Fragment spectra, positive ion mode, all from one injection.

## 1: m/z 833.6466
146.982,13 "C2H5NaO4P+"|610.591,3|650.583,100|651.587,28|774.576,27 "C44H82NNaO6P+ (loss of C3H9N)"|775.580,9
Likely formula C47H91N2O6P ([M+Na]+, ion C47H91N2NaO6P+). Retention time: 1328 s.

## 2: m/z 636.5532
95.085,12 "C7H11+"|109.101,10 "C8H13+"|111.116,5 "C8H15+"|121.101,9 "C9H13+"|135.117,7 "C10H15+"|263.236,8 "C18H31O+"|265.251,8 "C18H33O+"|337.273,88 "C21H37O3+"|339.288,100 "C21H39O3+"|601.518,33 "C39H69O4+ (loss of H2O + NH3)"
[M+NH4]+ of DG 18:1_18:2, C39H70O5 (rule-based lipid annotation). Retention time: 1342 s.

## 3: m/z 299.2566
95.085,16 "C7H11+"|97.101,3 "C7H13+"|103.075,3 "C5H11O2+"|109.101,12 "C8H13+"|111.116,2 "C8H15+"|123.116,6 "C9H15+"|137.132,2 "C10H17+"|225.221,6 "C15H29O+ (loss of C3H6O2)"|243.231,16 "C15H31O2+ (loss of C3H4O)"|299.257,100 "C18H35O3+ precursor"
The ion is C18H35O3+. Retention time: 1351 s.

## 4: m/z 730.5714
95.085,4|121.101,4|135.117,4 "C10H15+"|265.252,4|294.315,11 "C20H40N+"|339.289,100 "C21H39O3+"|340.292,17|392.292,17 "C20H43NO4P+"
The ion is C41H81NO7P+. Likely class: Glycerophospholipids. Retention time: 1367 s.

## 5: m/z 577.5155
95.085,37 "C7H11+"|97.101,16 "C7H13+"|109.101,28 "C8H13+"|121.101,16 "C9H13+"|123.117,13 "C9H15+"|135.117,16 "C10H15+"|149.132,9 "C11H17+"|239.236,13 "C16H31O+"|265.252,19 "C18H33O+"|577.517,100 "C37H69O4+ precursor"
The ion is C37H69O4+. Likely class: Glycerolipids. Retention time: 1382 s.

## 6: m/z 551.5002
95.085,29 "C7H11+"|97.101,10 "C7H13+"|109.101,22 "C8H13+"|111.116,4 "C8H15+"|123.116,12 "C9H15+"|137.132,7 "C10H17+"|151.148,3 "C11H19+"|221.226,4 "C16H29+"|239.236,20 "C16H31O+"|551.502,100 "C35H67O4+ precursor"
The ion is C35H67O4+. Retention time: 1384 s.

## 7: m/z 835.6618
146.982,13 "C2H5NaO4P+"|652.599,100|653.603,33|776.592,40 "C44H84NNaO6P+ (loss of C3H9N)"|777.595,14|835.666,4 "C47H93N2NaO6P+ precursor"
Likely formula C47H93N2O6P ([M+Na]+, ion C47H93N2NaO6P+). Likely class: Sphingolipids. Retention time: 1389 s.

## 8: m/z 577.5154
95.085,54 "C7H11+"|97.101,24 "C7H13+"|109.101,39 "C8H13+"|121.101,23 "C9H13+"|123.117,19 "C9H15+"|135.117,21 "C10H15+"|149.132,11 "C11H17+"|239.236,14 "C16H31O+"|265.252,20 "C18H33O+"|577.517,100 "C37H69O4+ precursor"
The ion is C37H69O4+. Retention time: 1394 s.

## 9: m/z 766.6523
236.237,4 "C16H30N+"|252.268,13 "C17H34N+"|264.268,100 "C18H34N+"|265.271,12|282.279,13 "C18H36NO+"|588.607,5 "C40H78NO+"
Likely formula C46H89NO8 ([M+H-H2O]+, ion C46H88NO7+). Likely class: Sphingolipids. Retention time: 1399 s.

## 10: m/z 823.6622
146.982,10 "C2H5NaO4P+"|640.599,100|764.591,45 "C43H84NNaO6P+ (loss of C3H9N)"|823.667,5 "C46H93N2NaO6P+ precursor"
Likely formula C46H93N2O6P ([M+Na]+, ion C46H93N2NaO6P+). Likely class: Sphingolipids. Retention time: 1423 s.

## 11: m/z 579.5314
95.085,52 "C7H11+"|97.101,21 "C7H13+"|109.101,38 "C8H13+"|111.117,10 "C8H15+"|123.117,22 "C9H15+"|137.132,11 "C10H17+"|151.148,4 "C11H19+"|239.236,15 "C16H31O+"|267.268,9 "C18H35O+"|579.533,100 "C37H71O4+ precursor"
The ion is C37H71O4+. Retention time: 1440 s.

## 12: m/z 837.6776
146.982,16 "C2H5NaO4P+"|654.615,100|655.618,35|778.607,37 "C44H86NNaO6P+ (loss of C3H9N)"|779.612,14
Likely formula C47H95N2O6P ([M+Na]+, ion C47H95N2NaO6P+). Retention time: 1440 s.

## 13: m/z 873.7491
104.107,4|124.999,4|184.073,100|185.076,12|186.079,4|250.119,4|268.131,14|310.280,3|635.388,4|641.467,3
Unknown. Retention time: 1443 s.

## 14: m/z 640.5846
133.085,7|255.231,17 "C16H31O2+"|264.268,18 "C18H34N+"|265.259,7|282.277,12|283.263,100 "C18H35O2+"|300.284,9|311.292,27 "C20H39O2+"|339.288,9 "C21H39O3+"|622.607,21
Tentative composition C39H78NO5+. Retention time: 1445 s.

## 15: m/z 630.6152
252.268,6 "C17H34N+"|264.268,51 "C18H34N+"|265.271,15|266.284,14 "C18H36N+"|282.278,20 "C18H36NO+"|612.606,10 "C42H78NO+ (loss of H2O)"|613.608,18|614.620,100|615.628,6|630.616,33 "C42H80NO2+ precursor"
ceramide; Cer 18:1;O2/24:1; C42H81NO3; [M+H-H2O]+. Retention time: 1453 s.

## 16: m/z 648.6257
252.268,13 "C17H34N+"|264.268,100 "C18H34N+"|280.265,7|282.278,26 "C18H36NO+"|298.273,7 "C18H36NO2+"|300.289,18 "C18H38NO2+"|361.682,3|605.238,3|630.615,14 "C42H80NO2+ (loss of H2O)"|648.626,54 "C42H82NO3+ precursor"
Level 3: Cer 18:1;O2/24:1 | C42H81NO3 | [M+H]+. Retention time: 1457 s.

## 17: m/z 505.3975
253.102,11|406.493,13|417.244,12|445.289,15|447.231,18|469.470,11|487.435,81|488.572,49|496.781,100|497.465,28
Not annotated. Retention time: 1465 s.

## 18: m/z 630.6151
250.253,12 "C17H32N+"|262.252,100 "C18H32N+"|264.268,8 "C18H34N+"|280.263,21 "C18H34NO+"
The ion is C42H80NO2+. Likely class: Fatty Acyls. Retention time: 1472 s.

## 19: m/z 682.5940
95.085,9 "C7H11+"|109.101,8 "C8H13+"|239.237,9 "C16H31O+"|265.252,17 "C18H33O+"|383.315,76 "C23H43O4+"|384.318,14|409.330,100 "C25H45O4+"|410.334,19|577.517,55 "C37H69O4+"|578.521,17
Likely formula C41H76O6 ([M+NH4]+, ion C41H80NO6+). Retention time: 1474 s.

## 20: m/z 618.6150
250.253,12 "C17H32N+"|252.269,16 "C17H34N+"|264.268,100 "C18H34N+"|265.271,22|282.279,26 "C18H36NO+"|283.282,5|354.373,4 "C23H48NO+"
Cer 18:1;O2/23:0, C41H81NO3, [M+H-H2O]+; ceramide by its class-specific fragments. Retention time: 1481 s.

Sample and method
Acquired on: LTQ Velos ETD
Study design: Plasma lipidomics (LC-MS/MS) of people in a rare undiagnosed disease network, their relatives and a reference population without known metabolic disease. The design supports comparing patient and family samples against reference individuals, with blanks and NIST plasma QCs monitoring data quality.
Method: LC-MS/MS lipidomics positive mode
Run type: pooled QC
Dataset: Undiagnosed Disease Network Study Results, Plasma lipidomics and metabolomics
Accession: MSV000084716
